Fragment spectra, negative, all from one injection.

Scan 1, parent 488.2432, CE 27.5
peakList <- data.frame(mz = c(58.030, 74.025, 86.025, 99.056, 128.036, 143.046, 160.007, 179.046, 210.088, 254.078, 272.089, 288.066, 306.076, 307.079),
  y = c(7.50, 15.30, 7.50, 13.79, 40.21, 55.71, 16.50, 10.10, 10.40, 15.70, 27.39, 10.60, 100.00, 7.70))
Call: Ion C22H38N3O7S-, likely [M-H]- of C22H39N3O7S; structure open. Class: Carboxylic acids and derivatives.
Chance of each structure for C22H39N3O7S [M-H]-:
0.09 CCCCCCCCCC(CC=O)SCC(NC(=O)CCC(N)C(=O)O)C(=O)NCC(=O)O (in silico)
0.05 CCCCCCCCCCCC(=O)SCC(NC(=O)CCC(N)C(=O)O)C(=O)NCC(=O)O
0.86 not listed
Peaks:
306.076 C10H16N3O6S-
288.066 C10H14N3O5S-
272.089 C10H14N3O6-
254.078 C10H12N3O5-
210.088 C9H12N3O3-
179.046 C8H7N2O3-
160.007 C5H6NO3S-
143.046 C5H7N2O3-
128.036 C5H6NO3-
99.056 C4H7N2O-
86.025 C3H4NO2-
74.025 C2H4NO2-
58.030 C2H4NO-

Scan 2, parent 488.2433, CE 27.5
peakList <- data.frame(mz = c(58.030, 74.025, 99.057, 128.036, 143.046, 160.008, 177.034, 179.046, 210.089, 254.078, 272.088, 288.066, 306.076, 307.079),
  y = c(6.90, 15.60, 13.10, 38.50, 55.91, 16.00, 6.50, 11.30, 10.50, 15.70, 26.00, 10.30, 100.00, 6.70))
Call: Ion C22H38N3O7S-, likely [M-H]- of C22H39N3O7S; structure open.
Chance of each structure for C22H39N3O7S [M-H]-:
0.09 CCCCCCCCCC(CC=O)SCC(NC(=O)CCC(N)C(=O)O)C(=O)NCC(=O)O (in silico)
0.05 CCCCCCCCCCCC(=O)SCC(NC(=O)CCC(N)C(=O)O)C(=O)NCC(=O)O
0.86 not listed
Peaks:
306.076 C10H16N3O6S-
288.066 C10H14N3O5S-
272.088 C10H14N3O6-
254.078 C10H12N3O5-
210.089 C9H12N3O3-
179.046 C8H7N2O3-
160.008 C5H6NO3S-
143.046 C5H7N2O3-
128.036 C5H6NO3-
99.057 C4H7N2O-
74.025 C2H4NO2-
58.030 C2H4NO-

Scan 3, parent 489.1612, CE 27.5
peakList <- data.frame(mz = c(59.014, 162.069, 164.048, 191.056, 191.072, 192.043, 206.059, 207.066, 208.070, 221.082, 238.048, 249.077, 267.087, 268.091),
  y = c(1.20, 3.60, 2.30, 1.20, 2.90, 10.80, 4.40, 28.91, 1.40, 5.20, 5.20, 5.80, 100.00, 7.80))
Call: Best ion formula, uncertain: C21H29O13-.
Peaks:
267.087 C13H15O6-
249.077 C13H13O5-
221.082 C12H13O4-
207.066 C11H11O4-
192.043 C10H8O4-•

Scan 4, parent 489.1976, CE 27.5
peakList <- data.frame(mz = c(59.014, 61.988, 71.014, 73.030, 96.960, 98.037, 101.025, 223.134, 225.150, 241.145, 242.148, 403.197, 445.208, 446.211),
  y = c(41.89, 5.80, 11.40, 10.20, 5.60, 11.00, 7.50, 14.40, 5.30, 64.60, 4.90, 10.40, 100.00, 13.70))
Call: Composition C22H33O12-; not identified further.
Peaks:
445.208 C21H33O10-
403.197 C19H31O9-
241.145 C13H21O4-
225.150 C13H21O3-
223.134 C13H19O3-
101.025 C4H5O3-
73.030 C3H5O2-
71.014 C3H3O2-
59.014 C2H3O2-

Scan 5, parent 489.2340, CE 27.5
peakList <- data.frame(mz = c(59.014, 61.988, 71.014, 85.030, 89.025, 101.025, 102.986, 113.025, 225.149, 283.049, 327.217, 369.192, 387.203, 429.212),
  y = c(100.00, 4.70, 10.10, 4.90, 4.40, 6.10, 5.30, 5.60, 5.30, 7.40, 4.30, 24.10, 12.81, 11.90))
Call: Composition C23H37O11-; not identified further.
Peaks:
429.212 C21H33O9-
387.203 C19H31O8-
369.192 C19H29O7-
327.217 C18H31O5-
225.149 C13H21O3-
113.025 C5H5O3-
101.025 C4H5O3-
89.025 C3H5O3-
85.030 C4H5O2-
71.014 C3H3O2-
59.014 C2H3O2-

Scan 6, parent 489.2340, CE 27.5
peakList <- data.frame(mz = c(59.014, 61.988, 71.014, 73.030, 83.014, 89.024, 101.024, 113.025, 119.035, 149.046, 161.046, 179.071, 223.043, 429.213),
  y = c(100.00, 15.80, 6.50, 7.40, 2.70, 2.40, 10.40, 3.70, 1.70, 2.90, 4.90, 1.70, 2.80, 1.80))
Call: Composition C23H37O11-; not identified further.
Peaks:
161.046 C6H9O5-
101.024 C4H5O3-
73.030 C3H5O2-
71.014 C3H3O2-
59.014 C2H3O2-

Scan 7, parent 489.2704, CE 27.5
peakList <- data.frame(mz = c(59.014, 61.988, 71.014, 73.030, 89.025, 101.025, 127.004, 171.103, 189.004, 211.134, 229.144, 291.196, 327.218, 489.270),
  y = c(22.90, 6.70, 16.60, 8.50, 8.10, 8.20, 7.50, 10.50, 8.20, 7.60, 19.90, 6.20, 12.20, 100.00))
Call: Composition C24H41O10-; not identified further. Class: Fatty Acyls.
Peaks:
489.270 C24H41O10- (precursor)
327.218 C18H31O5-
291.196 C18H27O3-
229.144 C12H21O4-
211.134 C12H19O3-
189.004 C6H5O7-
171.103 C9H15O3-
127.004 C5H3O4-
101.025 C4H5O3-
89.025 C3H5O3-
73.030 C3H5O2-
71.014 C3H3O2-
59.014 C2H3O2-

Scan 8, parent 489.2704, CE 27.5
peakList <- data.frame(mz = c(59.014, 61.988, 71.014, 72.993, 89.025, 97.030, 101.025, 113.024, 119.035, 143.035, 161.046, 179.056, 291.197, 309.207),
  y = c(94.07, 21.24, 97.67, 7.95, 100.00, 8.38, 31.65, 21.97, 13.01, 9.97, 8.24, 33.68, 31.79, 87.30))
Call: Composition C24H41O10-; not identified further.
Peaks:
309.207 C18H29O4-
291.197 C18H27O3-
179.056 C6H11O6-
161.046 C6H9O5-
143.035 C6H7O4-
119.035 C4H7O4-
113.024 C5H5O3-
101.025 C4H5O3-
97.030 C5H5O2-
89.025 C3H5O3-
72.993 C2HO3-
71.014 C3H3O2-
59.014 C2H3O2-

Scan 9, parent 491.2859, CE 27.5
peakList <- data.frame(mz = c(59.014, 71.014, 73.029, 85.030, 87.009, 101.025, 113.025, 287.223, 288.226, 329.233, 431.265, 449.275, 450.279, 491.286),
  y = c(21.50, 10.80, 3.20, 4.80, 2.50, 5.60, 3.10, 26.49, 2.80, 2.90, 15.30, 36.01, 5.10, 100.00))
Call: Composition C24H43O10-; not identified further.
Peaks:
491.286 C24H43O10- (precursor)
449.275 C22H41O9-
431.265 C22H39O8-
329.233 C18H33O5-
287.223 C16H31O4-
113.025 C5H5O3-
101.025 C4H5O3-
87.009 C3H3O3-
85.030 C4H5O2-
73.029 C3H5O2-
71.014 C3H3O2-
59.014 C2H3O2-

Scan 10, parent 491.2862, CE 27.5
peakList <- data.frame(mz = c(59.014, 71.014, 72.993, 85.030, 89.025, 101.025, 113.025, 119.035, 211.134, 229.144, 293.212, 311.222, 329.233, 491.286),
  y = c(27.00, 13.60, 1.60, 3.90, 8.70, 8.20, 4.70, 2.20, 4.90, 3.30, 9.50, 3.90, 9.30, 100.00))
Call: Ion C24H43O10-, likely [M-H]- of C24H44O10; structure open. Class: Fatty Acyls.
Peaks:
491.286 C24H43O10- (precursor)
329.233 C18H33O5-
311.222 C18H31O4-
293.212 C18H29O3-
229.144 C12H21O4-
211.134 C12H19O3-
119.035 C4H7O4-
113.025 C5H5O3-
101.025 C4H5O3-
89.025 C3H5O3-
85.030 C4H5O2-
72.993 C2HO3-
71.014 C3H3O2-
59.014 C2H3O2-

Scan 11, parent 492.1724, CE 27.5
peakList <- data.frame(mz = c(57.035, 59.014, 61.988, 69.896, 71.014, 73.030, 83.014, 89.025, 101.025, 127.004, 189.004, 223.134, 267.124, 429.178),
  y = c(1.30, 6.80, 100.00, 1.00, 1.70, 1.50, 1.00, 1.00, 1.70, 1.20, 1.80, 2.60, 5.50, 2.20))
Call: The ion is best explained as C20H30NO13-.
Peaks:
267.124 C14H19O5-
59.014 C2H3O2-

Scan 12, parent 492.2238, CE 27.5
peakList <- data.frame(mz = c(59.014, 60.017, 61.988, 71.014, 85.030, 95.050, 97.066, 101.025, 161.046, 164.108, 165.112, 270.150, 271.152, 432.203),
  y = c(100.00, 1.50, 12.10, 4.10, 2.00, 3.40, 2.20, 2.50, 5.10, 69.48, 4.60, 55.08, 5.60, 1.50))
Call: Best ion formula, uncertain: C25H34NO9-.
Peaks:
270.150 C17H20NO2-
164.108 C10H14NO-
161.046 C6H9O5-
71.014 C3H3O2-
59.014 C2H3O2-

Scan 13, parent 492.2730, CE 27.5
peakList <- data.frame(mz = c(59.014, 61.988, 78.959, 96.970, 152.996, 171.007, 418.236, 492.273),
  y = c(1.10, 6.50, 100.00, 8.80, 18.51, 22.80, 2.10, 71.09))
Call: Ion C23H43NO8P-, likely [M-H]- of C23H44NO8P; structure open.
Peaks:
492.273 C23H43NO8P- (precursor)
171.007 C3H8O6P-
152.996 C3H6O5P-
96.970 H2O4P-
78.959 O3P-

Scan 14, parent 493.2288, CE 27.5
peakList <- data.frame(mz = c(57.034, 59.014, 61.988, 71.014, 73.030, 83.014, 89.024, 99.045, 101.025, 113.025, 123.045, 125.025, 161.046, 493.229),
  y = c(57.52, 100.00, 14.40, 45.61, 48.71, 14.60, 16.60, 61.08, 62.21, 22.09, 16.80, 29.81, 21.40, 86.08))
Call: Composition C22H37O12-; not identified further.
Peaks:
493.229 C22H37O12- (precursor)
161.046 C6H9O5-
125.025 C6H5O3-
123.045 C7H7O2-
113.025 C5H5O3-
101.025 C4H5O3-
99.045 C5H7O2-
89.024 C3H5O3-
83.014 C4H3O2-
73.030 C3H5O2-
71.014 C3H3O2-
59.014 C2H3O2-
57.034 C3H5O-

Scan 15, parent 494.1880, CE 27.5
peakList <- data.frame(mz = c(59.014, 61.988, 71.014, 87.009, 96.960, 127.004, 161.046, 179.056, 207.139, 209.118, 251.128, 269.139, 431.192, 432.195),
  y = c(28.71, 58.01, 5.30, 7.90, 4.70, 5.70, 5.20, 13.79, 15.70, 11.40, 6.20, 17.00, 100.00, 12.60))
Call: The ion is best explained as C20H32NO13-.
Peaks:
269.139 C14H21O5-
251.128 C14H19O4-
209.118 C12H17O3-
207.139 C13H19O2-
179.056 C6H11O6-
161.046 C6H9O5-
127.004 C5H3O4-
87.009 C3H3O3-
71.014 C3H3O2-
59.014 C2H3O2-

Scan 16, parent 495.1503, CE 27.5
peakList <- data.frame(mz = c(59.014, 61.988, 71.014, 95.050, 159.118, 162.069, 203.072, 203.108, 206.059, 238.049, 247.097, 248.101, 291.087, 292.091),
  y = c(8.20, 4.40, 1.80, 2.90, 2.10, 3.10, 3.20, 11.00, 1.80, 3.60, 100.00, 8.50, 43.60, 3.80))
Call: Ion C23H27O12-, likely [M-H]- of C23H28O12; structure open.
Peaks:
291.087 C15H15O6-
247.097 C14H15O4-
203.108 C13H15O2-
59.014 C2H3O2-

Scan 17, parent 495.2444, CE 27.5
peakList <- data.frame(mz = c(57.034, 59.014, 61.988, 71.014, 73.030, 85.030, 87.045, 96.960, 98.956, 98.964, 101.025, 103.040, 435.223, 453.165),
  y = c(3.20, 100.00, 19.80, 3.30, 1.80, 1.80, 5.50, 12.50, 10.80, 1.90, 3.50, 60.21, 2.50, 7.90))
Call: Composition C22H39O12-; not identified further.
Peaks:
103.040 C4H7O3-
87.045 C4H7O2-
59.014 C2H3O2-

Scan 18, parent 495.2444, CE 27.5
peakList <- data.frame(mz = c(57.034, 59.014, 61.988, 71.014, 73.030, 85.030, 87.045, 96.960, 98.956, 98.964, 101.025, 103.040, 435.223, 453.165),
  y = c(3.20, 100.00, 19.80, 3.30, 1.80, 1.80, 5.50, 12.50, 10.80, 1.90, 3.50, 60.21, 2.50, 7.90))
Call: Composition C22H39O12-; not identified further.
Peaks:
103.040 C4H7O3-
87.045 C4H7O2-
59.014 C2H3O2-

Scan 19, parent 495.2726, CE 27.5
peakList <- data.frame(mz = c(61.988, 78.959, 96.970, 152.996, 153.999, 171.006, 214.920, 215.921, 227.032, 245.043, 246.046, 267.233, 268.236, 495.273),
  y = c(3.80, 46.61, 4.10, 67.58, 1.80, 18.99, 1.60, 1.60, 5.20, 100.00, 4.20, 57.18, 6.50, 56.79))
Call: lysophosphatidylglycerol; LPG 17:1; C23H45O9P; [M-H]-.
Peaks:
495.273 C23H44O9P- (precursor)
267.233 C17H31O2-
245.043 C6H14O8P-
227.032 C6H12O7P-
171.006 C3H8O6P-
152.996 C3H6O5P-
96.970 H2O4P-
78.959 O3P-

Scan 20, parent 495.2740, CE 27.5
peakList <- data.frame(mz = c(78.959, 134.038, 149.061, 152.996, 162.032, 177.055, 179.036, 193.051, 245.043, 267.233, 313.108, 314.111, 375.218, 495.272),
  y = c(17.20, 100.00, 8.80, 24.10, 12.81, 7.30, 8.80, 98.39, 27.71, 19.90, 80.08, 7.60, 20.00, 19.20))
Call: Ion C30H39O6-, likely [M-H]- of C30H40O6; structure open.
Peaks:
495.272 C30H39O6- (precursor)
375.218 C22H31O5-
313.108 C18H17O5-
267.233 C17H31O2-
193.051 C10H9O4-
179.036 C9H7O4-
177.055 C10H9O3-
162.032 C9H6O3-•
149.061 C9H9O2-
134.038 C8H6O2-•

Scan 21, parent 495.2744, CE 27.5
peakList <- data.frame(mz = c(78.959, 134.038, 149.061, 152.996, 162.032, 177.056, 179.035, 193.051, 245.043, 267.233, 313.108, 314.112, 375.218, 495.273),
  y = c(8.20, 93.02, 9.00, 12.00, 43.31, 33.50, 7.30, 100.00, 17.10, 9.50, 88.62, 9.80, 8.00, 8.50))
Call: Ion C30H39O6-, likely [M-H]- of C30H40O6; structure open.
Peaks:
495.273 C30H39O6- (precursor)
375.218 C22H31O5-
313.108 C18H17O5-
267.233 C17H31O2-
193.051 C10H9O4-
179.035 C9H7O4-
177.056 C10H9O3-
162.032 C9H6O3-•
149.061 C9H9O2-
134.038 C8H6O2-•

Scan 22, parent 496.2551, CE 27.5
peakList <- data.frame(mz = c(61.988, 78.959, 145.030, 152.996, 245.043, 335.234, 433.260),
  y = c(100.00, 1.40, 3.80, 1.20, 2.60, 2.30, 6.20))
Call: Not annotated.

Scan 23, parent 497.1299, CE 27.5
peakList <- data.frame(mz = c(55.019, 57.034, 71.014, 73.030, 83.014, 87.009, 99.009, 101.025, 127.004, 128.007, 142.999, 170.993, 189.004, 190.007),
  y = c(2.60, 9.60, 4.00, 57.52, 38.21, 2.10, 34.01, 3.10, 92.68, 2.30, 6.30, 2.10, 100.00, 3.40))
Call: Composition C22H25O13-; not identified further.
Peaks:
189.004 C6H5O7-
142.999 C5H3O5-
127.004 C5H3O4-
99.009 C4H3O3-
83.014 C4H3O2-
73.030 C3H5O2-
71.014 C3H3O2-
57.034 C3H5O-

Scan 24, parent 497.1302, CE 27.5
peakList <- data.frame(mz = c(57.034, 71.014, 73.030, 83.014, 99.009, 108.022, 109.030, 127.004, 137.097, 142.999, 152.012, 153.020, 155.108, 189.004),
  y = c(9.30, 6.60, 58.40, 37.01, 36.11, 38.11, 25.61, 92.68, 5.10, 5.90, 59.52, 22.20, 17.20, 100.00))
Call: Composition C22H25O13-; not identified further.
Peaks:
189.004 C6H5O7-
155.108 C9H15O2-
153.020 C7H5O4-
152.012 C7H4O4-•
142.999 C5H3O5-
137.097 C9H13O-
127.004 C5H3O4-
109.030 C6H5O2-
108.022 C6H4O2-•
99.009 C4H3O3-
83.014 C4H3O2-
73.030 C3H5O2-
71.014 C3H3O2-
57.034 C3H5O-

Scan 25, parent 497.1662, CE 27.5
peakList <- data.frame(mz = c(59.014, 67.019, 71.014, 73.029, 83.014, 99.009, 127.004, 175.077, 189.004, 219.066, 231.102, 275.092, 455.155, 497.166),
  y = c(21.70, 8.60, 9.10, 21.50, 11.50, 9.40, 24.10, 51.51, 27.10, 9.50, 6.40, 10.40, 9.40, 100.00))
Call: Composition C23H29O12-; not identified further.
Peaks:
497.166 C23H29O12- (precursor)
455.155 C21H27O11-
275.092 C15H15O5-
231.102 C14H15O3-
219.066 C12H11O4-
189.004 C6H5O7-
175.077 C11H11O2-
127.004 C5H3O4-
99.009 C4H3O3-
83.014 C4H3O2-
73.029 C3H5O2-
71.014 C3H3O2-
67.019 C4H3O-
59.014 C2H3O2-

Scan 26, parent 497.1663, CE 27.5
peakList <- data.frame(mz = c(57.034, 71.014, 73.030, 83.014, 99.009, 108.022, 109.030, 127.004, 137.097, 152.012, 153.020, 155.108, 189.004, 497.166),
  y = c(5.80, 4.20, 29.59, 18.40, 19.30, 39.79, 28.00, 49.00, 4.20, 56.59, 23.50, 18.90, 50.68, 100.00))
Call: Ion C23H29O12-, likely [M-H]- of C23H30O12; structure open.
Peaks:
497.166 C23H29O12- (precursor)
189.004 C6H5O7-
155.108 C9H15O2-
153.020 C7H5O4-
152.012 C7H4O4-•
137.097 C9H13O-
127.004 C5H3O4-
109.030 C6H5O2-
108.022 C6H4O2-•
99.009 C4H3O3-
83.014 C4H3O2-
73.030 C3H5O2-
71.014 C3H3O2-
57.034 C3H5O-

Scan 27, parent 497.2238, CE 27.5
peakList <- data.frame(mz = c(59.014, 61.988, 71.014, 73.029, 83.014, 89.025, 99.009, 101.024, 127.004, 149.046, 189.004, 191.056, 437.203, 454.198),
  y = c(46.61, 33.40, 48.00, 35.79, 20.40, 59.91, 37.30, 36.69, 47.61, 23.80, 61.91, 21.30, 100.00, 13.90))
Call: Composition C21H37O13-; not identified further.
Peaks:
437.203 C19H33O11-
191.056 C7H11O6-
189.004 C6H5O7-
149.046 C5H9O5-
127.004 C5H3O4-
101.024 C4H5O3-
99.009 C4H3O3-
89.025 C3H5O3-
83.014 C4H3O2-
73.029 C3H5O2-
71.014 C3H3O2-
59.014 C2H3O2-

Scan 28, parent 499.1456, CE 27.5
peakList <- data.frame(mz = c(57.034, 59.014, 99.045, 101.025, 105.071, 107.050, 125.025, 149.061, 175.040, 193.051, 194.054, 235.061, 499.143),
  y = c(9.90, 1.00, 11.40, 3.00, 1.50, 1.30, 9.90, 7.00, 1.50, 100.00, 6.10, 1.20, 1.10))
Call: Ion C22H27O13-, likely [M-H]- of C22H28O13; structure open.
Peaks:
499.143 C22H27O13- (precursor)
193.051 C10H9O4-
149.061 C9H9O2-
125.025 C6H5O3-
99.045 C5H7O2-
57.034 C3H5O-

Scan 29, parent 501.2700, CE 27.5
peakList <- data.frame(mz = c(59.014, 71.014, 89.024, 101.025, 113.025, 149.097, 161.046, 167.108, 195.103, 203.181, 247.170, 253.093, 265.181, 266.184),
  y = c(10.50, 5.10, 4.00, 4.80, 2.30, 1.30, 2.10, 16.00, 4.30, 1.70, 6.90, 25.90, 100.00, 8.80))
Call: Best ion formula, uncertain: C25H41O10-.
Peaks:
265.181 C16H25O3-
253.093 C9H17O8-
247.170 C16H23O2-
195.103 C11H15O3-
167.108 C10H15O2-
101.025 C4H5O3-
89.024 C3H5O3-
71.014 C3H3O2-
59.014 C2H3O2-

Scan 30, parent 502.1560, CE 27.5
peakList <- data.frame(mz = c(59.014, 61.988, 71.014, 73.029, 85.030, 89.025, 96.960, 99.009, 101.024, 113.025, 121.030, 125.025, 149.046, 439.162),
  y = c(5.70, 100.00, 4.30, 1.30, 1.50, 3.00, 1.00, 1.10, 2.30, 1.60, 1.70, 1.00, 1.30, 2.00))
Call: Precursor ion composition C21H28NO13-; no structure assigned.
Peaks:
71.014 C3H3O2-
59.014 C2H3O2-

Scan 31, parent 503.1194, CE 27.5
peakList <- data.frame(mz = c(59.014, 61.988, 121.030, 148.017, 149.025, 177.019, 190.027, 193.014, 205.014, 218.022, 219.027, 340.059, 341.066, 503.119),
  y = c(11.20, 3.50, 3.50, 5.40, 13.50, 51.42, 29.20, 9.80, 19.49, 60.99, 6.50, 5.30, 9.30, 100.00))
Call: Ion C24H23O12-, likely [M-H]- of C24H24O12; structure open.
Peaks:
503.119 C24H23O12- (precursor)
341.066 C18H13O7-
218.022 C11H6O5-•
193.014 C9H5O5-
190.027 C10H6O4-•
177.019 C9H5O4-
149.025 C8H5O3-
121.030 C7H5O2-
59.014 C2H3O2-

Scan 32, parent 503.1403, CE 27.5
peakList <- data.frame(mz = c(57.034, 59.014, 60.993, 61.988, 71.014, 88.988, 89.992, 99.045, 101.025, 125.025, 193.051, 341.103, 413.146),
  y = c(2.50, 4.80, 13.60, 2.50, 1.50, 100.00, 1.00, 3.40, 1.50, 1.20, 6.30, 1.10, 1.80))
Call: Level 4: C21H28O14 | [M-H]-.
Peaks:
193.051 C10H9O4-
88.988 C2HO4-
60.993 CHO3-
59.014 C2H3O2-

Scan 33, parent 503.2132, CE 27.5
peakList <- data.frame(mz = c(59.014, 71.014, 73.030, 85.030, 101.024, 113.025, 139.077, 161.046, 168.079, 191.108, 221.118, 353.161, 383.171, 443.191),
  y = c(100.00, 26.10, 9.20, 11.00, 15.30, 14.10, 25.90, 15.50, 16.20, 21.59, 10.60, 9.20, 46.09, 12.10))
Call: Composition C23H35O12-; not identified further.
Peaks:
443.191 C21H31O10-
383.171 C19H27O8-
353.161 C18H25O7-
221.118 C13H17O3-
191.108 C12H15O2-
168.079 C9H12O3-•
161.046 C6H9O5-
139.077 C8H11O2-
113.025 C5H5O3-
101.024 C4H5O3-
85.030 C4H5O2-
73.030 C3H5O2-
71.014 C3H3O2-
59.014 C2H3O2-

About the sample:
Organism listed for the study: Coriandrum sativum
Mass spectrometer: Q Exactive
Study: Reference metabolome of Coriandrum sativum, several tissues, redundant spectra removed
